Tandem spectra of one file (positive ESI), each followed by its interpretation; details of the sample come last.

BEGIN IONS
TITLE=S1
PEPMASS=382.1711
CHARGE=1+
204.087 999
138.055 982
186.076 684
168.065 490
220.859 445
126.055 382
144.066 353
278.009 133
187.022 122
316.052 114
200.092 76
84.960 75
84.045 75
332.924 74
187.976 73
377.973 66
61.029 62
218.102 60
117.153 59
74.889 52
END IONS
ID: Ion C15H28NO10+, likely [M+H]+ of C15H27NO10; structure open. Likely class: Organooxygen compounds. It comes off at 1.0 min.
Structure candidates for C15H27NO10 [M+H]+, most likely first: alpha-Fucp-(1->3)-GlcpNAcOMe, COC1OC(CO)C(O)C(OC2OC(C)C(O)C(O)C2O)C1NC(C)=O (13%); COC1OC(CO)C(OC2OC(C)C(O)C(O)C2O)C(O)C1NC(C)=O (4%); COC1OC(COC2OC(C)C(O)C(O)C2O)C(O)C(O)C1NC(C)=O (3%); none of these (80%)
Peak formulas, by exact mass: 61.029 C2H5O2+; 84.045 C4H6NO+; 126.055 C6H8NO2+; 138.055 C7H8NO2+; 144.066 C6H10NO3+; 168.065 C8H10NO3+; 186.076 C8H12NO4+; 200.092 C9H14NO4+; 204.087 C8H14NO5+

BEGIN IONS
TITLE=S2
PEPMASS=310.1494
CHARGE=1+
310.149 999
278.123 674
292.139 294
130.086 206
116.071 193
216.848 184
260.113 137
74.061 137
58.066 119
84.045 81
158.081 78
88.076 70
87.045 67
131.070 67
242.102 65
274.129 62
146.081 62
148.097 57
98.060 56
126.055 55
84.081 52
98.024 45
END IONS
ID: Ion formula C12H24NO8+; adduct and structure open. It comes off at 0.8 min.
Peak formulas, by exact mass: 58.066 C3H8N+; 74.061 C3H8NO+; 84.045 C4H6NO+; 84.081 C5H10N+; 87.045 C4H7O2+; 88.076 C4H10NO+; 98.024 C4H4NO2+; 98.060 C5H8NO+; 116.071 C5H10NO2+; 126.055 C6H8NO2+; 130.086 C6H12NO2+; 131.070 C6H11O3+; 146.081 C6H12NO3+; 148.097 C6H14NO3+; 158.081 C7H12NO3+; 242.102 C11H16NO5+ (loss of CH8O3); 260.113 C11H18NO6+ (loss of CH6O2); 274.129 C12H20NO6+ (loss of 2 H2O); 278.123 C11H20NO7+ (loss of CH4O); 292.139 C12H22NO7+ (loss of H2O); 310.149 precursor

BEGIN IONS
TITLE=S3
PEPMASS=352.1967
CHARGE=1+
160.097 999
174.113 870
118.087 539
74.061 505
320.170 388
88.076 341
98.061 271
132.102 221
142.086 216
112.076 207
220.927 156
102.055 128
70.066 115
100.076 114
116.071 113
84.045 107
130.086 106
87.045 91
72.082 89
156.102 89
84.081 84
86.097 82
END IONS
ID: Ion C15H30NO8+, likely [M+H]+ of C15H29NO8; structure open. Likely class: Organooxygen compounds. It comes off at 0.9 min.
Peak formulas, by exact mass: 70.066 C4H8N+; 72.082 C4H10N+; 74.061 C3H8NO+; 84.045 C4H6NO+; 84.081 C5H10N+; 86.097 C5H12N+; 87.045 C4H7O2+; 88.076 C4H10NO+; 98.061 C5H8NO+; 100.076 C5H10NO+; 102.055 C4H8NO2+; 112.076 C6H10NO+; 116.071 C5H10NO2+; 118.087 C5H12NO2+; 130.086 C6H12NO2+; 132.102 C6H14NO2+; 142.086 C7H12NO2+; 156.102 C8H14NO2+; 160.097 C7H14NO3+; 174.113 C8H16NO3+; 320.170 C14H26NO7+ (loss of CH4O)

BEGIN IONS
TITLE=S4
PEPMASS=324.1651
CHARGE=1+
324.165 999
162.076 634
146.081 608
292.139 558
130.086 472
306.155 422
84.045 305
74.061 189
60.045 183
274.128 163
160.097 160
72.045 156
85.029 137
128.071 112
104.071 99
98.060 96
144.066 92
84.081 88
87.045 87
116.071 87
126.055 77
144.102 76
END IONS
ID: Ion formula C13H26NO8+; adduct and structure open. Likely class: Organooxygen compounds. It comes off at 0.8 min.
Peak formulas, by exact mass: 60.045 C2H6NO+; 72.045 C3H6NO+; 74.061 C3H8NO+; 84.045 C4H6NO+; 84.081 C5H10N+; 85.029 C4H5O2+; 87.045 C4H7O2+; 98.060 C5H8NO+; 104.071 C4H10NO2+; 116.071 C5H10NO2+; 126.055 C6H8NO2+; 128.071 C6H10NO2+; 130.086 C6H12NO2+; 144.066 C6H10NO3+; 144.102 C7H14NO2+; 146.081 C6H12NO3+; 160.097 C7H14NO3+; 162.076 C6H12NO4+; 292.139 C12H22NO7+ (loss of CH4O); 306.155 C13H24NO7+ (loss of H2O); 324.165 precursor

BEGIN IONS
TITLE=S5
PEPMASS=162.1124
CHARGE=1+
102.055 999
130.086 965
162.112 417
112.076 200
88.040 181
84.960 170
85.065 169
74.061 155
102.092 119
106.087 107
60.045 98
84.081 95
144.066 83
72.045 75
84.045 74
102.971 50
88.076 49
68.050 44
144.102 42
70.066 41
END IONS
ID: Ion formula C7H16NO3+; adduct and structure open. It comes off at 0.7 min.
Peak formulas, by exact mass: 60.045 C2H6NO+; 68.050 C4H6N+ (loss of C3H10O3); 70.066 C4H8N+ (loss of C3H8O3); 72.045 C3H6NO+ (loss of C4H10O2); 74.061 C3H8NO+ (loss of C4H8O2); 84.045 C4H6NO+ (loss of C3H10O2); 84.081 C5H10N+ (loss of C2H6O3); 85.065 C5H9O+ (loss of C2H7NO2); 88.040 C3H6NO2+ (loss of C4H10O); 88.076 C4H10NO+ (loss of C3H6O2); 102.055 C4H8NO2+ (loss of C3H8O); 102.092 C5H12NO+ (loss of C2H4O2); 106.087 C4H12NO2+ (loss of C3H4O); 112.076 C6H10NO+ (loss of CH6O2); 130.086 C6H12NO2+ (loss of CH4O); 144.102 C7H14NO2+ (loss of H2O); 162.112 precursor

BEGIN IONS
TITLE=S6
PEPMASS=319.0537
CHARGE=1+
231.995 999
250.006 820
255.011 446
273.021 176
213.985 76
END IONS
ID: No confident match or formula. It comes off at 1.0 min.

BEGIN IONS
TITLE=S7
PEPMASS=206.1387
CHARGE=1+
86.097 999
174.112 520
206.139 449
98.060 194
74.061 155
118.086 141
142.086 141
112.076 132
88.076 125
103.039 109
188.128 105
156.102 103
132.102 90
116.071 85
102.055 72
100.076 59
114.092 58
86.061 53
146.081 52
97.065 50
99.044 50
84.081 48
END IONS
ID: Ion formula C9H20NO4+; adduct and structure open. It comes off at 0.9 min.
Peak formulas, by exact mass: 74.061 C3H8NO+; 84.081 C5H10N+; 86.061 C4H8NO+; 86.097 C5H12N+; 88.076 C4H10NO+; 97.065 C6H9O+; 98.060 C5H8NO+; 99.044 C5H7O2+; 100.076 C5H10NO+; 102.055 C4H8NO2+; 103.039 C4H7O3+; 112.076 C6H10NO+ (loss of C3H10O3); 114.092 C6H12NO+ (loss of C3H8O3); 116.071 C5H10NO2+ (loss of C4H10O2); 118.086 C5H12NO2+ (loss of C4H8O2); 132.102 C6H14NO2+ (loss of C3H6O2); 142.086 C7H12NO2+ (loss of C2H8O2); 146.081 C6H12NO3+ (loss of C3H8O); 156.102 C8H14NO2+ (loss of CH6O2); 174.112 C8H16NO3+ (loss of CH4O); 188.128 C9H18NO3+ (loss of H2O); 206.139 precursor

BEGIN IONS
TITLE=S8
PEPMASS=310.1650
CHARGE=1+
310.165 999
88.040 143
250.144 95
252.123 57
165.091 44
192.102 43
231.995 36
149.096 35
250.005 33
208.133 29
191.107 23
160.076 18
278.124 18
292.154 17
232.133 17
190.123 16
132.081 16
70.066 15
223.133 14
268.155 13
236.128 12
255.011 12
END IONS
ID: Ion formula C16H24NO5+; adduct and structure open. It comes off at 0.9 min.
Peak formulas, by exact mass: 70.066 C4H8N+; 88.040 C3H6NO2+; 132.081 C9H10N+; 149.096 C10H13O+; 160.076 C10H10NO+; 165.091 C10H13O2+; 190.123 C12H16NO+; 191.107 C12H15O2+; 192.102 C11H14NO2+; 208.133 C12H18NO2+; 223.133 C13H19O3+ (loss of C3H5NO2); 232.133 C14H18NO2+ (loss of C2H6O3); 236.128 C13H18NO3+ (loss of C3H6O2); 250.144 C14H20NO3+ (loss of C2H4O2); 252.123 C13H18NO4+ (loss of C3H6O); 268.155 C14H22NO4+ (loss of C2H2O); 292.154 C16H22NO4+ (loss of H2O); 310.165 precursor

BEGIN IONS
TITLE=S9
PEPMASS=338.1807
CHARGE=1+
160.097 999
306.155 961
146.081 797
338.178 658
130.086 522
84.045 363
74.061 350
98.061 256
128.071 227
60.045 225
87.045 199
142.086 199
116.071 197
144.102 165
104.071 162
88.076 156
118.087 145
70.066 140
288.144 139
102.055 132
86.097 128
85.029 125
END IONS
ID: Ion formula C14H28NO8+; adduct and structure open. Likely class: Organooxygen compounds. It comes off at 0.9 min.
Peak formulas, by exact mass: 60.045 C2H6NO+; 70.066 C4H8N+; 74.061 C3H8NO+; 84.045 C4H6NO+; 85.029 C4H5O2+; 86.097 C5H12N+; 87.045 C4H7O2+; 88.076 C4H10NO+; 98.061 C5H8NO+; 102.055 C4H8NO2+; 104.071 C4H10NO2+; 116.071 C5H10NO2+; 118.087 C5H12NO2+; 128.071 C6H10NO2+; 130.086 C6H12NO2+; 142.086 C7H12NO2+; 144.102 C7H14NO2+; 146.081 C6H12NO3+; 160.097 C7H14NO3+; 288.144 C13H22NO6+ (loss of CH6O2); 306.155 C13H24NO7+ (loss of CH4O); 338.178 precursor

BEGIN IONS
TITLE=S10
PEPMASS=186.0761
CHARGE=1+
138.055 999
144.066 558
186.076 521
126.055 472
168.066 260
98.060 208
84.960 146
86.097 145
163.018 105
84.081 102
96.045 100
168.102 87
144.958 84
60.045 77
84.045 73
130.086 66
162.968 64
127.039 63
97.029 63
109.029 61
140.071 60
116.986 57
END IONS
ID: Ion formula C8H12NO4+; adduct and structure open. Likely class: Organooxygen compounds. May be an in-source fragment. It comes off at 0.9 min.
Peak formulas, by exact mass: 60.045 C2H6NO+; 84.045 C4H6NO+; 84.081 C5H10N+; 86.097 C5H12N+ (loss of C3O4); 96.045 C5H6NO+ (loss of C3H6O3); 97.029 C5H5O2+ (loss of C3H7NO2); 98.060 C5H8NO+ (loss of C3H4O3); 109.029 C6H5O2+ (loss of C2H7NO2); 126.055 C6H8NO2+ (loss of C2H4O2); 127.039 C6H7O3+ (loss of C2H5NO); 130.086 C6H12NO2+ (loss of C2O2); 138.055 C7H8NO2+ (loss of CH4O2); 140.071 C7H10NO2+ (loss of CH2O2); 144.066 C6H10NO3+ (loss of C2H2O); 168.066 C8H10NO3+ (loss of H2O); 186.076 precursor

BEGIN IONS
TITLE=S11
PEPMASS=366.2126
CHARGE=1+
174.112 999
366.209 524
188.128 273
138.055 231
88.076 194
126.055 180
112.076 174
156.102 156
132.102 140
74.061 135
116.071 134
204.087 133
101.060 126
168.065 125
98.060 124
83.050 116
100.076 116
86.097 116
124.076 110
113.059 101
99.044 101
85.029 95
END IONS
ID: Ion C16H32NO8+, likely [M+H]+ of C16H31NO8; structure open. Likely class: Organooxygen compounds. It comes off at 0.9 min.
Peak formulas, by exact mass: 74.061 C3H8NO+; 83.050 C5H7O+; 85.029 C4H5O2+; 86.097 C5H12N+; 88.076 C4H10NO+; 98.060 C5H8NO+; 99.044 C5H7O2+; 100.076 C5H10NO+; 101.060 C5H9O2+; 112.076 C6H10NO+; 113.059 C6H9O2+; 116.071 C5H10NO2+; 124.076 C7H10NO+; 126.055 C6H8NO2+; 132.102 C6H14NO2+; 138.055 C7H8NO2+; 156.102 C8H14NO2+; 168.065 C8H10NO3+; 174.112 C8H16NO3+; 188.128 C9H18NO3+; 204.087 C8H14NO5+; 366.209 precursor

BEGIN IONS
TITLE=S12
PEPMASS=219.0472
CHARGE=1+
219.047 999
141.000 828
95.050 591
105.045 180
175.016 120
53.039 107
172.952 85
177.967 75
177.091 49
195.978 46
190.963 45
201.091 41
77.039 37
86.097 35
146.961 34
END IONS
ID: Diphenylsulfone, O=S(=O)(c1ccccc1)c1ccccc1 or a close isomer (C12H10O2S, [M+H]+). Likely class: Benzene and substituted derivatives. It comes off at 1.2 min.
Structure candidates for C12H10O2S [M+H]+, most likely first: Diphenylsulfone, O=S(=O)(c1ccccc1)c1ccccc1 (46%); none of these (54%)
Peak formulas, by exact mass: 53.039 C4H5+; 77.039 C6H5+; 95.050 C6H7O+; 141.000 C6H5O2S+ (loss of C6H6); 219.047 precursor

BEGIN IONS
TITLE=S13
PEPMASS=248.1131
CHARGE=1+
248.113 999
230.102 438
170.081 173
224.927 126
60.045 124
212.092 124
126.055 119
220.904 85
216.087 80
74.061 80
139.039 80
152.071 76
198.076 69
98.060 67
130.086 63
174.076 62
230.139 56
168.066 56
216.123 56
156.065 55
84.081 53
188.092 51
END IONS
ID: Ion formula C10H18NO6+; adduct and structure open. It comes off at 0.8 min.
Peak formulas, by exact mass: 60.045 C2H6NO+; 74.061 C3H8NO+; 84.081 C5H10N+; 98.060 C5H8NO+; 126.055 C6H8NO2+; 130.086 C6H12NO2+; 139.039 C7H7O3+; 152.071 C8H10NO2+ (loss of C2H8O4); 156.065 C7H10NO3+ (loss of C3H8O3); 168.066 C8H10NO3+ (loss of C2H8O3); 170.081 C8H12NO3+ (loss of C2H6O3); 174.076 C7H12NO4+ (loss of C3H6O2); 188.092 C8H14NO4+ (loss of C2H4O2); 198.076 C9H12NO4+ (loss of CH6O2); 212.092 C10H14NO4+ (loss of 2 H2O); 216.087 C9H14NO5+ (loss of CH4O); 230.102 C10H16NO5+ (loss of H2O); 248.113 precursor

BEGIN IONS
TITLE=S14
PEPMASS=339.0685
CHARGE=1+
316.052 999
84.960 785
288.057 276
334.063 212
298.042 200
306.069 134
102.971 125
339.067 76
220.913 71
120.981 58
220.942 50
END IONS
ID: Not annotated. It comes off at 1.0 min.

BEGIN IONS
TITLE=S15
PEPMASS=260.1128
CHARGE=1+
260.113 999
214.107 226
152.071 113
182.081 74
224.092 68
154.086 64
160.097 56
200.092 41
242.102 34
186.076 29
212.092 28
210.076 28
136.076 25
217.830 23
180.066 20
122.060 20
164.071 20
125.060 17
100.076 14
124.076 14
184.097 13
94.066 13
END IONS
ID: Ion C11H18NO6+, likely [M+H]+ of C11H17NO6; structure open. Likely class: Carboxylic acids and derivatives. It comes off at 1.0 min.
Peak formulas, by exact mass: 94.066 C6H8N+; 100.076 C5H10NO+; 122.060 C7H8NO+; 124.076 C7H10NO+; 125.060 C7H9O2+; 136.076 C8H10NO+; 152.071 C8H10NO2+; 154.086 C8H12NO2+; 160.097 C7H14NO3+; 164.071 C9H10NO2+ (loss of C2H8O4); 180.066 C9H10NO3+ (loss of C2H8O3); 182.081 C9H12NO3+ (loss of C2H6O3); 184.097 C9H14NO3+ (loss of C2H4O3); 186.076 C8H12NO4+ (loss of C3H6O2); 200.092 C9H14NO4+ (loss of C2H4O2); 210.076 C10H12NO4+ (loss of CH6O2); 212.092 C10H14NO4+ (loss of CH4O2); 214.107 C10H16NO4+ (loss of CH2O2); 224.092 C11H14NO4+ (loss of 2 H2O); 242.102 C11H16NO5+ (loss of H2O); 260.113 precursor

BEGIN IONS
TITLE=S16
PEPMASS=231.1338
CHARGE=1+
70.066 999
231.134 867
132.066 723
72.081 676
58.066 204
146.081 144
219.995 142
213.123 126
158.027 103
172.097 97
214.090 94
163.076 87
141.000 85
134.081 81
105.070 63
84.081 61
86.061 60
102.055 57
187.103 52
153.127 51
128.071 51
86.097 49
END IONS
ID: Ion C10H19N2O4+, likely [M+H]+ of C10H18N2O4; structure open. Likely class: Carboxylic acids and derivatives. It comes off at 0.8 min.
Structure candidates for C10H18N2O4 [M+H]+, most likely first: VHP dipeptide, CC(C)C(N)C(=O)N1CC(O)CC1C(=O)O (7%); CC(CO)C(NC(=O)C1CCCN1)C(=O)O (in silico) (4%); none of these (89%)
Peak formulas, by exact mass: 58.066 C3H8N+; 70.066 C4H8N+; 72.081 C4H10N+; 84.081 C5H10N+; 86.061 C4H8NO+; 86.097 C5H12N+; 102.055 C4H8NO2+; 105.070 C8H9+; 128.071 C6H10NO2+; 132.066 C5H10NO3+ (loss of C5H9NO); 134.081 C5H12NO3+ (loss of C5H7NO); 146.081 C6H12NO3+ (loss of C4H7NO); 172.097 C8H14NO3+ (loss of C2H5NO); 213.123 C10H17N2O3+ (loss of H2O); 231.134 precursor

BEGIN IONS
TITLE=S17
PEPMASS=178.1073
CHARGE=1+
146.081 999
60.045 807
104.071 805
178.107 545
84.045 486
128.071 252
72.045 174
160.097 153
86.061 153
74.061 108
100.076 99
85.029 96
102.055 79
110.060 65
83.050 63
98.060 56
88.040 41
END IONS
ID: Ion formula C7H16NO4+; adduct and structure open. Likely class: Organooxygen compounds. It comes off at 0.7 min.
Peak formulas, by exact mass: 60.045 C2H6NO+; 72.045 C3H6NO+; 74.061 C3H8NO+; 83.050 C5H7O+ (loss of C2H9NO3); 84.045 C4H6NO+ (loss of C3H10O3); 85.029 C4H5O2+ (loss of C3H11NO2); 86.061 C4H8NO+ (loss of C3H8O3); 88.040 C3H6NO2+ (loss of C4H10O2); 98.060 C5H8NO+ (loss of C2H8O3); 100.076 C5H10NO+ (loss of C2H6O3); 102.055 C4H8NO2+ (loss of C3H8O2); 104.071 C4H10NO2+ (loss of C3H6O2); 110.060 C6H8NO+ (loss of CH8O3); 128.071 C6H10NO2+ (loss of CH6O2); 146.081 C6H12NO3+ (loss of CH4O); 160.097 C7H14NO3+ (loss of H2O); 178.107 precursor

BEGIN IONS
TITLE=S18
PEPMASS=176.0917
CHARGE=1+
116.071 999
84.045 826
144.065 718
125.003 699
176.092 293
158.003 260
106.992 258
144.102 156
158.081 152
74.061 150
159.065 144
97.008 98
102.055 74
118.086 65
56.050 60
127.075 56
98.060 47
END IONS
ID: Ion formula C7H14NO4+; adduct and structure open. Likely class: Carboxylic acids and derivatives. It comes off at 0.8 min.
Peak formulas, by exact mass: 56.050 C3H6N+; 74.061 C3H8NO+; 84.045 C4H6NO+ (loss of C3H8O3); 98.060 C5H8NO+ (loss of C2H6O3); 102.055 C4H8NO2+ (loss of C3H6O2); 116.071 C5H10NO2+ (loss of C2H4O2); 118.086 C5H12NO2+ (loss of C2H2O2); 144.065 C6H10NO3+ (loss of CH4O); 158.081 C7H12NO3+ (loss of H2O); 159.065 C7H11O4+ (loss of NH3); 176.092 precursor

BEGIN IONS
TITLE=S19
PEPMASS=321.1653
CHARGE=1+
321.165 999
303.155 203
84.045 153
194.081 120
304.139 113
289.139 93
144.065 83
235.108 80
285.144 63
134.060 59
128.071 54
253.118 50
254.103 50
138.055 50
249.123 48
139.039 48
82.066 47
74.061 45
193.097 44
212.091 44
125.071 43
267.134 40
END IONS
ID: Ion C13H25N2O7+, likely [M+H]+ of C13H24N2O7; structure open. It comes off at 0.7 min.
Peak formulas, by exact mass: 74.061 C3H8NO+; 82.066 C5H8N+; 84.045 C4H6NO+; 125.071 C6H9N2O+; 128.071 C6H10NO2+; 134.060 C8H8NO+; 138.055 C7H8NO2+; 139.039 C7H7O3+; 144.065 C6H10NO3+; 193.097 C10H13N2O2+; 194.081 C10H12NO3+; 212.091 C10H14NO4+; 235.108 C12H15N2O3+ (loss of CH10O4); 249.123 C13H17N2O3+ (loss of H8O4); 253.118 C12H17N2O4+ (loss of CH8O3); 254.103 C12H16NO5+ (loss of CH9NO2); 267.134 C13H19N2O4+ (loss of 3 H2O); 289.139 C12H21N2O6+ (loss of CH4O); 303.155 C13H23N2O6+ (loss of H2O); 304.139 C13H22NO7+ (loss of NH3); 321.165 precursor

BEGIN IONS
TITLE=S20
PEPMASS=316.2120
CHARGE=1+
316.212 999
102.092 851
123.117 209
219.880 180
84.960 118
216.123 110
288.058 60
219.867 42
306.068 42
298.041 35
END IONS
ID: Ion C16H30NO5+, likely [M+H]+ of C16H29NO5; structure open. Likely class: Fatty Acyls. It comes off at 1.0 min.
Structure candidates for C16H29NO5 [M+H]+, most likely first: COC(=O)CCC(=O)OCCN1C(C)(C)CC(O)CC1(C)C (7%); CC1(C)CC(OC(=O)CCCC(=O)O)CC(C)(C)N1CCO (in silico) (4%); COC(=O)CCC(=O)OC1CC(C)(C)N(CCO)C(C)(C)C1 (in silico) (4%); none of these (85%)
Peak formulas, by exact mass: 102.092 C5H12NO+; 123.117 C9H15+; 216.123 C10H18NO4+; 316.212 precursor

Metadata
Source given for the study: environmental samples
This injection: material: algae extract 5% in marine DOM; method: laboratory 8; extract: PPL solid-phase extraction
Study: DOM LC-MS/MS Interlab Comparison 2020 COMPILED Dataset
